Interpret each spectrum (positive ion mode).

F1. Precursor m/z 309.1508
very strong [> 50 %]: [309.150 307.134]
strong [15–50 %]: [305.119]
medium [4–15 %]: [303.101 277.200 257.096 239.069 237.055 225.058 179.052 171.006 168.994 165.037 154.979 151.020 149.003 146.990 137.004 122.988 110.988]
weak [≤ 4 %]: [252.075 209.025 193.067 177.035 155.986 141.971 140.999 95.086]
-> Unknown.

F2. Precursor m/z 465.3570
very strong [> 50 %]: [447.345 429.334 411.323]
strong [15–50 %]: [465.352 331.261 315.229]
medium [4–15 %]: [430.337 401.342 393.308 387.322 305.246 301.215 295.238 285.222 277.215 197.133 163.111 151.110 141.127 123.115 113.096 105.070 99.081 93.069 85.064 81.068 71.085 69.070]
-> Assigned ions: 447.345 C28H47O4+, 429.334 C28H45O3+. Composition C28H49O5+; not identified further.

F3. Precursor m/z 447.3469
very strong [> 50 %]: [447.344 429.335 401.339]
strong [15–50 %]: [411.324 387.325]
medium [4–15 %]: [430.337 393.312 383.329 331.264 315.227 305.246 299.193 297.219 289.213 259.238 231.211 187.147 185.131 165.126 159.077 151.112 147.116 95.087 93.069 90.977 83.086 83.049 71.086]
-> Peaks explained: 429.335 C28H45O3+, 411.324 C28H43O2+, 401.339 C27H45O2+. Composition C28H47O4+; not identified further.
Chance of each structure for C28H46O4 [M+H]+: 0.10 CC(C)C(C)CCC(C)C1CCC2C3=CCC(CC(=O)O)C(C)(CC(=O)O)C3CCC21C; 0.90 not listed

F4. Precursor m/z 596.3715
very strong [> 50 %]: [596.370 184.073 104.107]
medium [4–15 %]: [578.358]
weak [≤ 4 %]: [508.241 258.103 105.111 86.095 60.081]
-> Fragments: 578.358 C32H53NO6P+, 184.073 C5H15NO4P+, 104.107 C5H14NO+. Fragments are those of a lysophosphatidylcholine. Mass fits LPC 24:6, C32H54NO7P, as [M+H]+.

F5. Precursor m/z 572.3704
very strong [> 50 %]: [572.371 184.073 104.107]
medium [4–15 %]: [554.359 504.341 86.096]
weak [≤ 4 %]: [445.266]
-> Peaks explained: 554.359 C30H53NO6P+, 184.073 C5H15NO4P+, 104.107 C5H14NO+. Level 3: LPC 22:4 | C30H54NO7P | [M+H]+.

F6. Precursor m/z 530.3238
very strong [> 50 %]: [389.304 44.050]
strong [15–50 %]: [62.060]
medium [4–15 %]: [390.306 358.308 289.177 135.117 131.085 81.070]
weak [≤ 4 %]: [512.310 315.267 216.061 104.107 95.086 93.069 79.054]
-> Assigned ions: 389.304 C25H41O3+, 44.050 C2H6N+. Fragments are those of a lysophosphatidylethanolamine. Mass fits LPE 22:4, C27H48NO7P, as [M+H]+. The chain is known only by its carbons and double bonds.

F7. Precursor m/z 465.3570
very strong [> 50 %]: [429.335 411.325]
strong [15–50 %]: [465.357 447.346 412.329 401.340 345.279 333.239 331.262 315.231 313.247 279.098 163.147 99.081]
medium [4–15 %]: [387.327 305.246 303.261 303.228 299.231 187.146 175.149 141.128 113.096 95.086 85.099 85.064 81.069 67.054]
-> Fragment formulas: 447.346 C28H47O4+, 429.335 C28H45O3+, 411.325 C28H43O2+, 345.279 C23H37O2+. Composition C28H49O5+; not identified further.

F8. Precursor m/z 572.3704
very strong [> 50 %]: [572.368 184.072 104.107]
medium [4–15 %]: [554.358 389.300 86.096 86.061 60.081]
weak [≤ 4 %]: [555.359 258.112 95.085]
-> Main product ions: 554.358 C30H53NO6P+, 184.072 C5H15NO4P+, 104.107 C5H14NO+, 86.061 C4H8NO+. lysophosphatidylcholine; LPC 22:4; C30H54NO7P; [M+H]+.

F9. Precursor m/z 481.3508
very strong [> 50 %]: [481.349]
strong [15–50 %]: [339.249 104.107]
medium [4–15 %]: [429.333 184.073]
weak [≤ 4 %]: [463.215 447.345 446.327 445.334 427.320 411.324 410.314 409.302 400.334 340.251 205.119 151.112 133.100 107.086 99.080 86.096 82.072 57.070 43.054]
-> Unknown.

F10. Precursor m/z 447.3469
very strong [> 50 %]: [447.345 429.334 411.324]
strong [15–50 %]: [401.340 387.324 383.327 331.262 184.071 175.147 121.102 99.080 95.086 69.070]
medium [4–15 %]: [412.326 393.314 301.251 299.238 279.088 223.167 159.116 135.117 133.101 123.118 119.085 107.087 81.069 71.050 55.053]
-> Fragments: 429.334 C28H45O3+, 411.324 C28H43O2+, 331.262 C22H35O2+. Composition C28H47O4+; not identified further.

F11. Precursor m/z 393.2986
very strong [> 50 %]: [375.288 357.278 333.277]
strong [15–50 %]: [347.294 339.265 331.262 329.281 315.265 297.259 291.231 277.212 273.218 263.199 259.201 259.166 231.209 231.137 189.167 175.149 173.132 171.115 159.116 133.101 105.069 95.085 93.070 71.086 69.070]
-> Main product ions: 375.288 C24H39O3+, 357.278 C24H37O2+, 347.294 C23H39O2+, 333.277 C22H37O2+, 159.116 C12H15+, 133.101 C10H13+. Composition C24H41O4+; not identified further.

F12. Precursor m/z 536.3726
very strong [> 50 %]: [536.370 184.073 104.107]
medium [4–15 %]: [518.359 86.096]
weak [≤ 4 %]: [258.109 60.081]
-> Main product ions: 184.073 C5H15NO4P+, 104.107 C5H14NO+. [M+H]+ of LPC 19:1, C27H54NO7P (rule-based lipid annotation).

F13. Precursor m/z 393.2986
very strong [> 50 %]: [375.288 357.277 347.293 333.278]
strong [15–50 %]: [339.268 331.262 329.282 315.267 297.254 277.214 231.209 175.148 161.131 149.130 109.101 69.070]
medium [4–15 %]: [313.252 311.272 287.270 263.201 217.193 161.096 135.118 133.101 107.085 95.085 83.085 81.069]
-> Main product ions: 375.288 C24H39O3+, 357.277 C24H37O2+, 333.278 C22H37O2+. Composition C24H41O4+; not identified further.

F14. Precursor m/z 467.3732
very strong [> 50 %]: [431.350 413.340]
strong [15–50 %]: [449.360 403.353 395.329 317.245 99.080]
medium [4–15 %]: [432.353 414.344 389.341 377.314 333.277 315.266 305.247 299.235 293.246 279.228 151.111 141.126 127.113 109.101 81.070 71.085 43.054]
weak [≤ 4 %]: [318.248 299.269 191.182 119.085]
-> Fragment formulas: 431.350 C28H47O3+, 413.340 C28H45O2+, 395.329 C28H43O+. Composition C28H51O5+; not identified further.

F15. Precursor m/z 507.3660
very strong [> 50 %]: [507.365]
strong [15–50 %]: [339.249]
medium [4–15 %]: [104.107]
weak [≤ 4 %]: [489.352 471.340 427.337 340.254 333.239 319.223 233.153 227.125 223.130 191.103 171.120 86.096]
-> Not annotated.

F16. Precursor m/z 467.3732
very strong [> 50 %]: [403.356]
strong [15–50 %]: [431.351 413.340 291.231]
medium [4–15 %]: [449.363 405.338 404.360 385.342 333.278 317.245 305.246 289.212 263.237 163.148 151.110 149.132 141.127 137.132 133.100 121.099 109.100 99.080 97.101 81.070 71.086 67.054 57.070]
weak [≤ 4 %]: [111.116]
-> Fragments: 431.351 C28H47O3+, 403.356 C27H47O2+, 291.231 C19H31O2+. Likely formula C28H50O5 ([M+H]+, ion C28H51O5+).

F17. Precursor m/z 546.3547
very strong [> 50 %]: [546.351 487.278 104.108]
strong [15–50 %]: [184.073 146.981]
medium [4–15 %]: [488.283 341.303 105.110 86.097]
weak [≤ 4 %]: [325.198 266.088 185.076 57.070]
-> Lipid LPC 18:0 (C26H54NO7P, [M+Na]+), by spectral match. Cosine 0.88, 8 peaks.

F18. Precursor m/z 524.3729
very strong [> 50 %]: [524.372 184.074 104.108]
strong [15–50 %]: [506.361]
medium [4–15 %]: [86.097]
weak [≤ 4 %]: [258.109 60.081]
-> Main product ions: 184.074 C5H15NO4P+, 104.108 C5H14NO+. lysophosphatidylcholine; LPC 18:0; C26H54NO7P; [M+H]+.

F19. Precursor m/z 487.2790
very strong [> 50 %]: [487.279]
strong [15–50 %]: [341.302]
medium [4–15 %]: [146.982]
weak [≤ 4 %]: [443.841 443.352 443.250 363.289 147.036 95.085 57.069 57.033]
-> Unknown.

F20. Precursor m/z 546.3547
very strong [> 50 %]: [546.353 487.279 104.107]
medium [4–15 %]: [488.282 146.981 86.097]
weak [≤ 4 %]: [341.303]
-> Peaks explained: 487.279 C23H45NaO7P+, 341.303 C21H41O3+, 146.981 C2H5NaO4P+, 104.107 C5H14NO+, 86.097 C5H12N+. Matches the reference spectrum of LPC 18:0: C26H54NO7P, ion [M+Na]+. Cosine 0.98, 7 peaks.

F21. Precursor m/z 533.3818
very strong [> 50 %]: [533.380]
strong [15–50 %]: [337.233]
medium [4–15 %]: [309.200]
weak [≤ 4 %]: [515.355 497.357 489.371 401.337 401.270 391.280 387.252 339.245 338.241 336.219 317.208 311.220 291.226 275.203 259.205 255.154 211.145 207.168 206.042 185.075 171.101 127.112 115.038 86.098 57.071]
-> Unassigned.

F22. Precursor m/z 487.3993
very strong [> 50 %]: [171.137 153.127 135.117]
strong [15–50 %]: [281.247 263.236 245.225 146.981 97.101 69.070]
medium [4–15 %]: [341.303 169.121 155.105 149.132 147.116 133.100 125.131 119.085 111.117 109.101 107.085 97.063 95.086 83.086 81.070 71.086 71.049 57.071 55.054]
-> Fragment formulas: 171.137 C10H19O2+, 153.127 C10H17O+, 135.117 C10H15+. Likely formula C28H54O6 ([M+H]+, ion C28H55O6+).
Chance of each structure for C28H54O6 [M+H]+: 0.14 CCCCCCCCC(O)C(CCCCCCCC(=O)O)OC(=O)CC(C)CCCC(C)(C)O; 0.08 CCCCCCCCC(OC(=O)CC(C)CCCC(C)(C)O)C(O)CCCCCCCC(=O)O; 0.78 not listed

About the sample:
Organism: Homo sapiens
Acquired on: 6545 Q-TOF LC/MS
Title: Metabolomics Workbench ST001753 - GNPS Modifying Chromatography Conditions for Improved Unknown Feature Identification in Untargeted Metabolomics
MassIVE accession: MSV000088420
